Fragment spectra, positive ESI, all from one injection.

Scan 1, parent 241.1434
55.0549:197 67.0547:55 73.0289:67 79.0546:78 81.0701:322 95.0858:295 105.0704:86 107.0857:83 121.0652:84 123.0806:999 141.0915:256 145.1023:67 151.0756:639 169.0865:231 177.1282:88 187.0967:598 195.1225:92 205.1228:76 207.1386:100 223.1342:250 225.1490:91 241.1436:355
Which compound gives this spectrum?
Ion C13H21O4+, likely [M+H]+ of C13H20O4; structure open. Observed at 2.5 min.
Peak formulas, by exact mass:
55.0549 C4H7+
67.0547 C5H7+
73.0289 C3H5O2+
79.0546 C6H7+
81.0701 C6H9+
95.0858 C7H11+
105.0704 C8H9+
107.0857 C8H11+
121.0652 C8H9O+
123.0806 C8H11O+
141.0915 C8H13O2+
151.0756 C9H11O2+ loss of C4H10O2
169.0865 C9H13O3+ loss of C4H8O
177.1282 C12H17O+ loss of CH2O2 + H2O
187.0967 C9H15O4+ loss of C4H6
205.1228 C13H17O2+ loss of 2 H2O
223.1342 C13H19O3+ loss of H2O
241.1436 C13H21O4+ (precursor)

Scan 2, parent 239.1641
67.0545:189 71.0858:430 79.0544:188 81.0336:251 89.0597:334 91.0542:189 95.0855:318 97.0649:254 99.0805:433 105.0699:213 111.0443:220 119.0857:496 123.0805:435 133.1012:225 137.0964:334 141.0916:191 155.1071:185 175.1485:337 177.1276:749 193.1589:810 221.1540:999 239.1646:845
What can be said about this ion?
The ion is C14H23O3+. Observed at 2.5 min.
Peak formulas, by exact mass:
67.0545 C5H7+
71.0858 C5H11+
79.0544 C6H7+
81.0336 C5H5O+
91.0542 C7H7+
95.0855 C7H11+
97.0649 C6H9O+
99.0805 C6H11O+
105.0699 C8H9+
111.0443 C6H7O2+
119.0857 C9H11+
123.0805 C8H11O+
133.1012 C10H13+
137.0964 C9H13O+
141.0916 C8H13O2+ loss of C6H10O
155.1071 C9H15O2+ loss of C5H8O
175.1485 C13H19+ loss of CH2O2 + H2O
177.1276 C12H17O+ loss of C2H6O2
193.1589 C13H21O+ loss of CH2O2
221.1540 C14H21O2+ loss of H2O
239.1646 C14H23O3+ (precursor)

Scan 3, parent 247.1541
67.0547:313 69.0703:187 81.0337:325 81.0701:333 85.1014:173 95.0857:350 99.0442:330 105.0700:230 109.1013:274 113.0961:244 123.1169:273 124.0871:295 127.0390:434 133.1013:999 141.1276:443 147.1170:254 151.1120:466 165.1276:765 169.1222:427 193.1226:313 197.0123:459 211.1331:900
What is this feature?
Ion C12H23O5+, likely [M+H]+ of C12H22O5; structure open. Observed at 2.3 min.
Peak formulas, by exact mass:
67.0547 C5H7+
69.0703 C5H9+
81.0337 C5H5O+
81.0701 C6H9+
85.1014 C6H13+
95.0857 C7H11+
99.0442 C5H7O2+
105.0700 C8H9+
109.1013 C8H13+
113.0961 C7H13O+
123.1169 C9H15+
127.0390 C6H7O3+
133.1013 C10H13+
141.1276 C9H17O+
147.1170 C11H15+
151.1120 C10H15O+ loss of C2H8O4
165.1276 C11H17O+ loss of CH6O4
169.1222 C10H17O2+ loss of C2H6O3
193.1226 C12H17O2+ loss of 3 H2O
211.1331 C12H19O3+ loss of 2 H2O

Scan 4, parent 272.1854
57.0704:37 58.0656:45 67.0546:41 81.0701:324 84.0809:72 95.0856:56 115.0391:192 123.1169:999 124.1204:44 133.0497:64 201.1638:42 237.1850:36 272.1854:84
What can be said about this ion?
The ion is C14H26NO4+. Observed at 2.3 min.
Peak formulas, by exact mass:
58.0656 C3H8N+
67.0546 C5H7+
81.0701 C6H9+
84.0809 C5H10N+
95.0856 C7H11+
115.0391 C5H7O3+
123.1169 C9H15+
133.0497 C5H9O4+
272.1854 C14H26NO4+ (precursor)

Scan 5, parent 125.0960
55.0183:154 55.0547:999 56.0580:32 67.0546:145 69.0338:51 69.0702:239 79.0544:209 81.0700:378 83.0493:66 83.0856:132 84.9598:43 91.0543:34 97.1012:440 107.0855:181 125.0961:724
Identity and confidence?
The ion is C8H13O+. Observed at 2.3 min.
Peak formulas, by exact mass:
55.0183 C3H3O+ loss of C5H10
55.0547 C4H7+ loss of C4H6O
67.0546 C5H7+ loss of C3H6O
69.0338 C4H5O+ loss of C4H8
69.0702 C5H9+ loss of C3H4O
79.0544 C6H7+ loss of C2H6O
81.0700 C6H9+ loss of C2H4O
83.0493 C5H7O+ loss of C3H6
83.0856 C6H11+ loss of C2H2O
97.1012 C7H13+ loss of CO
107.0855 C8H11+ loss of H2O
125.0961 C8H13O+ (precursor)

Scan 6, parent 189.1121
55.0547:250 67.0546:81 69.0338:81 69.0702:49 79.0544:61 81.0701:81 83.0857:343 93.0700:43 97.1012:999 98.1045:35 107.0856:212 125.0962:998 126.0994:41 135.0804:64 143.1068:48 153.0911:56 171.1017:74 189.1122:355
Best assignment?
The ion is C9H17O4+. May be an in-source fragment. Observed at 2.3 min.
Peak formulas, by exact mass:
55.0547 C4H7+
67.0546 C5H7+
69.0338 C4H5O+
69.0702 C5H9+
79.0544 C6H7+
81.0701 C6H9+
83.0857 C6H11+
93.0700 C7H9+ loss of C2H8O4
97.1012 C7H13+ loss of C2H4O4
107.0856 C8H11+ loss of CH6O4
125.0962 C8H13O+ loss of CH2O2 + H2O
135.0804 C9H11O+ loss of 3 H2O
143.1068 C8H15O2+ loss of CH2O2
153.0911 C9H13O2+ loss of 2 H2O
171.1017 C9H15O3+ loss of H2O
189.1122 C9H17O4+ (precursor)

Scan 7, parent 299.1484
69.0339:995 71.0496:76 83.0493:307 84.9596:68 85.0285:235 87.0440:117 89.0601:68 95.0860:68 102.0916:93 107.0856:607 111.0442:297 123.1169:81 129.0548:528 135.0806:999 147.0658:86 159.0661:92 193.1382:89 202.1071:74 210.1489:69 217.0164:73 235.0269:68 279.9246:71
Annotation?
Ion C15H23O6+, likely [M+H]+ of C15H22O6; structure open. Observed at 2.3 min.
Candidates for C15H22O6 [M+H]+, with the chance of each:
Cc1ccc(C2OCC(O)C(C(O)C(O)CO)O2)cc1C 14%
Cc1ccc(C2OC(CO)C(O)C(C(O)CO)O2)cc1C 11%
Cc1ccc(C2OCC(O)C(C(O)C(O)CO)O2)c(C)c1 5%
not listed 70%
Peak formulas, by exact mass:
69.0339 C4H5O+
71.0496 C4H7O+
83.0493 C5H7O+
85.0285 C4H5O2+
87.0440 C4H7O2+
89.0601 C4H9O2+
95.0860 C7H11+
107.0856 C8H11+
111.0442 C6H7O2+
123.1169 C9H15+
129.0548 C6H9O3+
135.0806 C9H11O+
147.0658 C6H11O4+
159.0661 C7H11O4+

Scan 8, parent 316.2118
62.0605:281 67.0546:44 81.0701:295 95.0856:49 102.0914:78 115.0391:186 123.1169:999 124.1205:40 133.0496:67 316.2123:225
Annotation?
Ion C16H30NO5+, likely [M+H]+ of C16H29NO5; structure open. Likely class: Fatty Acyls. Observed at 2.3 min.
Candidates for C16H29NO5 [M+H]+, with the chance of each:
COC(=O)CCC(=O)OC1CC(C)(C)N(CCO)C(C)(C)C1 (in silico) 16%
COC(=O)CCC(=O)OCCN1C(C)(C)CC(O)CC1(C)C 6%
not listed 78%
Peak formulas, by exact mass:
62.0605 C2H8NO+
67.0546 C5H7+
81.0701 C6H9+
95.0856 C7H11+
102.0914 C5H12NO+
115.0391 C5H7O3+
123.1169 C9H15+
133.0496 C5H9O4+
316.2123 C16H30NO5+ (precursor)

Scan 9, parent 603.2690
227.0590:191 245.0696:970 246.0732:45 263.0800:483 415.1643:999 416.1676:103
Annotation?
No confident match or formula. Observed at 2.3 min.

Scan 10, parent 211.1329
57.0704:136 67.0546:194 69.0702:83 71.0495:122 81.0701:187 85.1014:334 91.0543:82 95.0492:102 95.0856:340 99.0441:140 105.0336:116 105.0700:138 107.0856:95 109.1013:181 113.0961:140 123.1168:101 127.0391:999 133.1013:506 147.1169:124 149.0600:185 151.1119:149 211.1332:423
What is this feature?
The ion is C12H19O3+. Observed at 2.5 min.
Peak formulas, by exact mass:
57.0704 C4H9+
67.0546 C5H7+
69.0702 C5H9+
71.0495 C4H7O+
81.0701 C6H9+
85.1014 C6H13+
91.0543 C7H7+
95.0492 C6H7O+
95.0856 C7H11+
99.0441 C5H7O2+
105.0336 C7H5O+
105.0700 C8H9+
107.0856 C8H11+
109.1013 C8H13+
113.0961 C7H13O+ loss of C5H6O2
123.1168 C9H15+ loss of C3H4O3
127.0391 C6H7O3+ loss of C6H12
133.1013 C10H13+ loss of C2H6O3
147.1169 C11H15+ loss of CH2O2 + H2O
149.0600 C9H9O2+ loss of C3H10O
151.1119 C10H15O+ loss of C2H4O2
211.1332 C12H19O3+ (precursor)

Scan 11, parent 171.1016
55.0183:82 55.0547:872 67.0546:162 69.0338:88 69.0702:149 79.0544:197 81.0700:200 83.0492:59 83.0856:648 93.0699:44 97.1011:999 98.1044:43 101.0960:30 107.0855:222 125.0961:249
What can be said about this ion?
The ion is C9H15O3+. Observed at 2.3 min.
Peak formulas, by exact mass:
55.0183 C3H3O+
55.0547 C4H7+
67.0546 C5H7+
69.0338 C4H5O+
69.0702 C5H9+
79.0544 C6H7+ loss of C3H8O3
81.0700 C6H9+ loss of C3H6O3
83.0492 C5H7O+ loss of C4H8O2
83.0856 C6H11+ loss of C3H4O3
93.0699 C7H9+ loss of C2H6O3
97.1011 C7H13+ loss of C2H2O3
107.0855 C8H11+ loss of CH2O2 + H2O
125.0961 C8H13O+ loss of CH2O2

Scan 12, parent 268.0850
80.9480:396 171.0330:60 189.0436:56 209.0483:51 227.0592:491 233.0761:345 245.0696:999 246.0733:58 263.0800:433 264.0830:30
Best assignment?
Not annotated. Observed at 2.3 min.

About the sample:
Source given for the study: environmental samples
Acquired on: Q Exactive
Preparation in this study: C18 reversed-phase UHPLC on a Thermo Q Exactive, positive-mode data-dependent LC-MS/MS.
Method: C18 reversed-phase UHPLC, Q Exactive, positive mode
Dataset: EMP 500 Metabolomics
Tags: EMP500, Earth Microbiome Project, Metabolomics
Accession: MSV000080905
